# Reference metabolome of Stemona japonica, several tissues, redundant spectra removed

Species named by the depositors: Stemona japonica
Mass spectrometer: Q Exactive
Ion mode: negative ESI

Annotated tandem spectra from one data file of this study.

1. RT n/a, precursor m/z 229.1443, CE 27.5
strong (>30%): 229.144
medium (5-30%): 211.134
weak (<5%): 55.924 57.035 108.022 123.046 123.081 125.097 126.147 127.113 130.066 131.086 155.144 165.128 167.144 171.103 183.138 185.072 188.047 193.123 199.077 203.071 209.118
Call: Composition C12H21O4-; not identified further.
Peak formulas, by exact mass: m/z 57.035 C3H5O-; m/z 108.022 C6H4O2-•; m/z 123.046 C7H7O2-; m/z 123.081 C8H11O-; m/z 125.097 C8H13O-; m/z 127.113 C8H15O-; m/z 131.086 C10H11- (C2H10O4 lost); m/z 155.144 C10H19O- (C2H2O3 lost); m/z 165.128 C11H17O- (CH2O2 + H2O lost); m/z 167.144 C11H19O- (CH2O3 lost); m/z 171.103 C9H15O3- (C3H6O lost); m/z 193.123 C12H17O2- (2 H2O lost); m/z 211.134 C12H19O3- (H2O lost); m/z 229.144 C12H21O4- (precursor)

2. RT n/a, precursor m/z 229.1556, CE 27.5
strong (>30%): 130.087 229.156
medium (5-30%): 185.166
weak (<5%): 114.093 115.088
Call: Likely formula C11H22N2O3 ([M-H]-, ion C11H21N2O3-).
Ranked candidates for C11H22N2O3 [M-H]-: Valylleucine, CC(C)CC(NC(=O)C(N)C(C)C)C(=O)O (19%); ValylIsoleucine, CCC(C)C(NC(=O)C(N)C(C)C)C(=O)O (10%); something else (71%)
Peak formulas, by exact mass: m/z 114.093 C6H12NO-; m/z 115.088 C5H11N2O-; m/z 130.087 C6H12NO2- (C5H9NO lost); m/z 185.166 C10H21N2O- (CO2 lost); m/z 229.156 C11H21N2O3- (precursor)

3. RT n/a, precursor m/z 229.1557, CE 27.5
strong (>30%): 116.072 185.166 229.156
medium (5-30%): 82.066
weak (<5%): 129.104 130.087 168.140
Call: Level 3: related to the [M-H]- ion of Leu-ala, CC(C)CC(N)C(=O)NC(C)C(=O)O, with +C2H4 (+28.0313 Da). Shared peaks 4, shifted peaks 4. So [M-H]- of C11H22N2O3.
Peak formulas, by exact mass: m/z 82.066 C5H8N-; m/z 116.072 C5H10NO2-; m/z 129.104 C6H13N2O-; m/z 168.140 C10H18NO- (CH3NO2 lost); m/z 185.166 C10H21N2O- (CO2 lost); m/z 229.156 C11H21N2O3- (precursor)

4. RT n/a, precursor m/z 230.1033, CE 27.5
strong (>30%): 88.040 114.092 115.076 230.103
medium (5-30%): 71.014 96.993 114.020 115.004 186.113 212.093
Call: Composition C10H16NO5-; not identified further.
Peak formulas, by exact mass: m/z 71.014 C3H3O2-; m/z 88.040 C3H6NO2-; m/z 96.993 C4HO3-; m/z 114.020 C4H4NO3-; m/z 114.092 C6H12NO-; m/z 115.004 C4H3O4-; m/z 115.076 C6H11O2-; m/z 186.113 C9H16NO3- (CO2 lost); m/z 212.093 C10H14NO4- (H2O lost); m/z 230.103 C10H16NO5- (precursor)

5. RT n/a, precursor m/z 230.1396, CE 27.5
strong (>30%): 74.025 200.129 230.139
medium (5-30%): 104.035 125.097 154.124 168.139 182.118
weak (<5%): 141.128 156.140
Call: Likely formula C11H21NO4 ([M-H]-, ion C11H20NO4-). Class: Carboxylic acids and derivatives.
Ranked candidates for C11H21NO4 [M-H]-: Ser-C8:0, CCCCCCCC(=O)NC(CO)C(=O)O (in silico) (21%); 3-hydroxy-2-(6-methylheptanoylamino)propanoic acid, CC(C)CCCCC(=O)NC(CO)C(=O)O (8%); something else (71%)
Peak formulas, by exact mass: m/z 74.025 C2H4NO2-; m/z 104.035 C3H6NO3-; m/z 125.097 C8H13O-; m/z 141.128 C9H17O- (C2H3NO3 lost); m/z 154.124 C9H16NO- (C2H4O3 lost); m/z 156.140 C9H18NO- (C2H2O3 lost); m/z 168.139 C10H18NO- (CH2O3 lost); m/z 182.118 C10H16NO2- (CH4O2 lost); m/z 200.129 C10H18NO3- (CH2O lost); m/z 230.139 C11H20NO4- (precursor)

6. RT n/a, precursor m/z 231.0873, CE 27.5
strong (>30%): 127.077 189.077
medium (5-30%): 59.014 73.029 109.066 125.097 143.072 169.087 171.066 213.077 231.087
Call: Composition C10H15O6-; not identified further.
Peak formulas, by exact mass: m/z 59.014 C2H3O2-; m/z 73.029 C3H5O2-; m/z 109.066 C7H9O-; m/z 125.097 C8H13O-; m/z 127.077 C7H11O2-; m/z 143.072 C7H11O3- (C3H4O3 lost); m/z 169.087 C9H13O3- (CH2O3 lost); m/z 171.066 C8H11O4- (C2H4O2 lost); m/z 189.077 C8H13O5- (C2H2O lost); m/z 213.077 C10H13O5- (H2O lost); m/z 231.087 C10H15O6- (precursor)

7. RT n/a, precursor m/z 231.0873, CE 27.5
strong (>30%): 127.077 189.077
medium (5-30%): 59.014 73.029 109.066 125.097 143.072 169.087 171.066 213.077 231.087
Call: Composition C10H15O6-; not identified further.
Peak formulas, by exact mass: m/z 59.014 C2H3O2-; m/z 73.029 C3H5O2-; m/z 109.066 C7H9O-; m/z 125.097 C8H13O-; m/z 127.077 C7H11O2-; m/z 143.072 C7H11O3- (C3H4O3 lost); m/z 169.087 C9H13O3- (CH2O3 lost); m/z 171.066 C8H11O4- (C2H4O2 lost); m/z 189.077 C8H13O5- (C2H2O lost); m/z 213.077 C10H13O5- (H2O lost); m/z 231.087 C10H15O6- (precursor)

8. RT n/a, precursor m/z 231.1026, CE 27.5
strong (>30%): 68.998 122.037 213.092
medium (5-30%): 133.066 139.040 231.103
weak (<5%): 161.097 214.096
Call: Likely formula C14H16O3 ([M-H]-, ion C14H15O3-).
Ranked candidates for C14H16O3 [M-H]-: 2-benzyl-4-hydroxy-2,6-dimethyl-4H-pyran-3-one, CC1=CC(O)C(=O)C(C)(Cc2ccccc2)O1 (26%); 2-(1-hydroxy-3-phenylpropyl)-2-methylfuran-3-one, CC1(C(O)CCc2ccccc2)OC=CC1=O (8%); something else (66%)
Peak formulas, by exact mass: m/z 68.998 C3HO2-; m/z 122.037 C7H6O2-•; m/z 133.066 C9H9O- (C5H6O2 lost); m/z 139.040 C7H7O3- (C7H8 lost); m/z 161.097 C11H13O- (C3H2O2 lost); m/z 213.092 C14H13O2- (H2O lost); m/z 231.103 C14H15O3- (precursor)

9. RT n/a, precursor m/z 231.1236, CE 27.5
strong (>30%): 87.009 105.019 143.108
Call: Composition C11H19O5-; not identified further.
Peak formulas, by exact mass: m/z 87.009 C3H3O3-; m/z 105.019 C3H5O4-; m/z 143.108 C8H15O2- (C3H4O3 lost)

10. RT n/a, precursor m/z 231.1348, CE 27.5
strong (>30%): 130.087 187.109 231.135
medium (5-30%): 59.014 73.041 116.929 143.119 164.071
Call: Likely formula C10H20N2O4 ([M-H]-, ion C10H19N2O4-).
Ranked candidates for C10H20N2O4 [M-H]-: Threonylleucine, CC(C)CC(NC(=O)C(N)C(C)O)C(=O)O (30%); Thr-Ile, CCC(C)C(NC(=O)C(N)C(C)O)C(=O)O (20%); something else (50%)
Peak formulas, by exact mass: m/z 59.014 C2H3O2-; m/z 73.041 C2H5N2O-; m/z 130.087 C6H12NO2-; m/z 143.119 C7H15N2O- (C3H4O3 lost); m/z 164.071 C9H10NO2- (CH9NO2 lost); m/z 187.109 C8H15N2O3- (C2H4O lost); m/z 231.135 C10H19N2O4- (precursor)

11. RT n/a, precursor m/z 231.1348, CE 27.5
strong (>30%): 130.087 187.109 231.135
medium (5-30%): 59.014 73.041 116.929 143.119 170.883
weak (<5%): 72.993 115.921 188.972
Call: Likely formula C10H20N2O4 ([M-H]-, ion C10H19N2O4-). Class: Carboxylic acids and derivatives.
Ranked candidates for C10H20N2O4 [M-H]-: Threonylleucine, CC(C)CC(NC(=O)C(N)C(C)O)C(=O)O (30%); Thr-Ile, CCC(C)C(NC(=O)C(N)C(C)O)C(=O)O (20%); something else (50%)
Peak formulas, by exact mass: m/z 59.014 C2H3O2-; m/z 72.993 C2HO3-; m/z 73.041 C2H5N2O-; m/z 130.087 C6H12NO2-; m/z 143.119 C7H15N2O- (C3H4O3 lost); m/z 187.109 C8H15N2O3- (C2H4O lost); m/z 231.135 C10H19N2O4- (precursor)

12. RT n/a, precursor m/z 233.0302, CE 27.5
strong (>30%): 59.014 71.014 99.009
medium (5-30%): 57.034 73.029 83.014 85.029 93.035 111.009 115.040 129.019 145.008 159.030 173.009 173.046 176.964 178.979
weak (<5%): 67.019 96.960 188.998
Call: Likely formula C8H10O8 ([M-H]-, ion C8H9O8-).
Peak formulas, by exact mass: m/z 57.034 C3H5O-; m/z 59.014 C2H3O2-; m/z 67.019 C4H3O-; m/z 71.014 C3H3O2-; m/z 73.029 C3H5O2-; m/z 83.014 C4H3O2-; m/z 85.029 C4H5O2-; m/z 93.035 C6H5O-; m/z 99.009 C4H3O3-; m/z 111.009 C5H3O3-; m/z 115.040 C5H7O3-; m/z 129.019 C5H5O4-; m/z 159.030 C6H7O5- (C2H2O3 lost); m/z 173.009 C6H5O6- (C2H4O2 lost)

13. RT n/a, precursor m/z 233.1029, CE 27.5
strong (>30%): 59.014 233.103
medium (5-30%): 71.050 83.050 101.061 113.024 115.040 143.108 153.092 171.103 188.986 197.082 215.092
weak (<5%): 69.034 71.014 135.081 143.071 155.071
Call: Likely formula C10H18O6 ([M-H]-, ion C10H17O6-).
Peak formulas, by exact mass: m/z 59.014 C2H3O2-; m/z 69.034 C4H5O-; m/z 71.014 C3H3O2-; m/z 71.050 C4H7O-; m/z 83.050 C5H7O-; m/z 101.061 C5H9O2-; m/z 113.024 C5H5O3-; m/z 115.040 C5H7O3-; m/z 135.081 C9H11O- (CH6O5 lost); m/z 143.071 C7H11O3- (C3H6O3 lost); m/z 143.108 C8H15O2- (C2H2O4 lost); m/z 153.092 C9H13O2- (CH4O4 lost); m/z 155.071 C8H11O3- (C2H6O3 lost); m/z 171.103 C9H15O3- (CH2O3 lost); m/z 197.082 C10H13O4- (2 H2O lost); m/z 215.092 C10H15O5- (H2O lost); m/z 233.103 C10H17O6- (precursor)

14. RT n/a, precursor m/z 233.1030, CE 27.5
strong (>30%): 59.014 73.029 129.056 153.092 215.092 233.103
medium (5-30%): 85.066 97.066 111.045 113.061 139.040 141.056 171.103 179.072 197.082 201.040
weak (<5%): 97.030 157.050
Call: Likely formula C10H18O6 ([M-H]-, ion C10H17O6-).
Peak formulas, by exact mass: m/z 59.014 C2H3O2-; m/z 73.029 C3H5O2-; m/z 85.066 C5H9O-; m/z 97.030 C5H5O2-; m/z 97.066 C6H9O-; m/z 111.045 C6H7O2-; m/z 113.061 C6H9O2-; m/z 129.056 C6H9O3-; m/z 139.040 C7H7O3- (C3H10O3 lost); m/z 141.056 C7H9O3- (C3H8O3 lost); m/z 153.092 C9H13O2- (CH4O4 lost); m/z 157.050 C7H9O4- (C3H8O2 lost); m/z 171.103 C9H15O3- (CH2O3 lost); m/z 179.072 C10H11O3- (3 H2O lost); m/z 197.082 C10H13O4- (2 H2O lost); m/z 215.092 C10H15O5- (H2O lost); m/z 233.103 C10H17O6- (precursor)

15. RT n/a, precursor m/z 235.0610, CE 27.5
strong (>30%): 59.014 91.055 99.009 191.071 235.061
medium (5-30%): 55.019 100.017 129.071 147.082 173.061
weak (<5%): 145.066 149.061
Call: Level 3: related to the [M-H]- ion of 4-oxo-5-phenylpentanoic acid, O=C(O)CCC(=O)Cc1ccccc1, with +CO2 (+43.9898 Da). 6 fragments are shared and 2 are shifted. That gives C12H12O5 ([M-H]-). Likely change: a carboxyl group added. Treat the relationship as a lead only.
Peak formulas, by exact mass: m/z 55.019 C3H3O-; m/z 91.055 C7H7-; m/z 99.009 C4H3O3-; m/z 129.071 C10H9-; m/z 145.066 C10H9O- (C2H2O4 lost); m/z 147.082 C10H11O- (C2O4 lost); m/z 173.061 C11H9O2- (CH2O3 lost); m/z 191.071 C11H11O3- (CO2 lost); m/z 235.061 C12H11O5- (precursor)

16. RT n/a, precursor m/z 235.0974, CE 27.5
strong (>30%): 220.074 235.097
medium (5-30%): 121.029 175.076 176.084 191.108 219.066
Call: Composition C13H15O4-; not identified further.
Peak formulas, by exact mass: m/z 121.029 C7H5O2-; m/z 175.076 C11H11O2- (C2H4O2 lost); m/z 176.084 C11H12O2-•; m/z 191.108 C12H15O2- (CO2 lost); m/z 219.066 C12H11O4- (CH4 lost); m/z 220.074 C12H12O4-•; m/z 235.097 C13H15O4- (precursor)

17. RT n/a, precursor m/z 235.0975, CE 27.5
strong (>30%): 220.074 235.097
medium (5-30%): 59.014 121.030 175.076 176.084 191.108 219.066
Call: Composition C13H15O4-; not identified further. Class: Benzene and substituted derivatives.
Peak formulas, by exact mass: m/z 59.014 C2H3O2-; m/z 121.030 C7H5O2-; m/z 175.076 C11H11O2- (C2H4O2 lost); m/z 176.084 C11H12O2-•; m/z 191.108 C12H15O2- (CO2 lost); m/z 219.066 C12H11O4- (CH4 lost); m/z 220.074 C12H12O4-•; m/z 235.097 C13H15O4- (precursor)

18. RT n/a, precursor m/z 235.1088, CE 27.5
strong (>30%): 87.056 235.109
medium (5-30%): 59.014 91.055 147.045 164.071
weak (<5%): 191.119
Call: C12H16N2O3, seen as [M-H]-. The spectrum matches Ala-phe, C(C)(N)C(=O)NC(Cc1ccccc1)C(=O)O (MSI level 2).
Peak formulas, by exact mass: m/z 87.056 C3H7N2O-; m/z 91.055 C7H7- (piece *Cc1ccccc1); m/z 147.045 C9H7O2- (piece *C(Cc1ccccc1)C(=O)O); m/z 164.071 C9H10NO2- (piece *NC(Cc1ccccc1)C(=O)O); m/z 191.119 C11H15N2O- (CO2 lost); m/z 235.109 C12H15N2O3- (precursor)

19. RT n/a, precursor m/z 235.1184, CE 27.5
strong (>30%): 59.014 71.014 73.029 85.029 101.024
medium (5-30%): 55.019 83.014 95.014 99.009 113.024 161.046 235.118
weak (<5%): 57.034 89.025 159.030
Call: Likely formula C10H20O6 ([M-H]-, ion C10H19O6-).
Ranked candidates for C10H20O6 [M-H]-: 2-(hydroxymethyl)-6-(2-methylpropoxy)oxane-3,4,5-triol, CC(C)COC1OC(CO)C(O)C(O)C1O (8%); Butyl-a-glucopyranoside, CCCCOC1OC(CO)C(O)C(O)C1O (5%); 2,5-bis(hydroxymethyl)-2-(2-methylpropoxy)oxolane-3,4-diol, CC(C)COC1(CO)OC(CO)C(O)C1O (3%); something else (84%)
Peak formulas, by exact mass: m/z 55.019 C3H3O-; m/z 57.034 C3H5O-; m/z 59.014 C2H3O2-; m/z 71.014 C3H3O2-; m/z 73.029 C3H5O2-; m/z 83.014 C4H3O2-; m/z 85.029 C4H5O2-; m/z 89.025 C3H5O3-; m/z 95.014 C5H3O2-; m/z 99.009 C4H3O3-; m/z 101.024 C4H5O3-; m/z 113.024 C5H5O3-; m/z 161.046 C6H9O5- (C4H10O lost); m/z 235.118 C10H19O6- (precursor)

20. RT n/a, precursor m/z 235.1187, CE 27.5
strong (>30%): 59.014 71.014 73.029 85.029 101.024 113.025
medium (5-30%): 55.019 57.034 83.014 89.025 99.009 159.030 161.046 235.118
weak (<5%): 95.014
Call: Likely formula C10H20O6 ([M-H]-, ion C10H19O6-). Class: Organooxygen compounds.
Ranked candidates for C10H20O6 [M-H]-: 2-(hydroxymethyl)-6-(2-methylpropoxy)oxane-3,4,5-triol, CC(C)COC1OC(CO)C(O)C(O)C1O (8%); Butyl-a-glucopyranoside, CCCCOC1OC(CO)C(O)C(O)C1O (5%); 2,5-bis(hydroxymethyl)-2-(2-methylpropoxy)oxolane-3,4-diol, CC(C)COC1(CO)OC(CO)C(O)C1O (3%); something else (84%)
Peak formulas, by exact mass: m/z 55.019 C3H3O-; m/z 57.034 C3H5O-; m/z 59.014 C2H3O2-; m/z 71.014 C3H3O2-; m/z 73.029 C3H5O2-; m/z 83.014 C4H3O2-; m/z 85.029 C4H5O2-; m/z 89.025 C3H5O3-; m/z 95.014 C5H3O2-; m/z 99.009 C4H3O3-; m/z 101.024 C4H5O3-; m/z 113.025 C5H5O3-; m/z 161.046 C6H9O5- (C4H10O lost); m/z 235.118 C10H19O6- (precursor)

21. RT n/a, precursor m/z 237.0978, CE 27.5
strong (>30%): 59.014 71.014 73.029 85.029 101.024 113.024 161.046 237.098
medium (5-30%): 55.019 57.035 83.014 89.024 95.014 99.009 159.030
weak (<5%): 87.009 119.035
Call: Composition C9H17O7-; not identified further. Class: Organooxygen compounds.
Peak formulas, by exact mass: m/z 55.019 C3H3O-; m/z 57.035 C3H5O-; m/z 59.014 C2H3O2-; m/z 71.014 C3H3O2-; m/z 73.029 C3H5O2-; m/z 83.014 C4H3O2-; m/z 85.029 C4H5O2-; m/z 87.009 C3H3O3-; m/z 89.024 C3H5O3-; m/z 95.014 C5H3O2-; m/z 99.009 C4H3O3-; m/z 101.024 C4H5O3-; m/z 113.024 C5H5O3-; m/z 119.035 C4H7O4-; m/z 159.030 C6H7O5- (C3H10O2 lost); m/z 161.046 C6H9O5- (C3H8O2 lost); m/z 237.098 C9H17O7- (precursor)

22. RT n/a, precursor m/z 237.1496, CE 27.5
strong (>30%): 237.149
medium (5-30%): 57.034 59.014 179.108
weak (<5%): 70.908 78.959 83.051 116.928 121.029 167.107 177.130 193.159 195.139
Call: Composition C14H21O3-; not identified further.
Peak formulas, by exact mass: m/z 57.034 C3H5O-; m/z 59.014 C2H3O2-; m/z 83.051 C5H7O-; m/z 121.029 C7H5O2-; m/z 167.107 C10H15O2- (C4H6O lost); m/z 179.108 C11H15O2- (C3H6O lost); m/z 193.159 C13H21O- (CO2 lost); m/z 195.139 C12H19O2- (C2H2O lost); m/z 237.149 C14H21O3- (precursor)
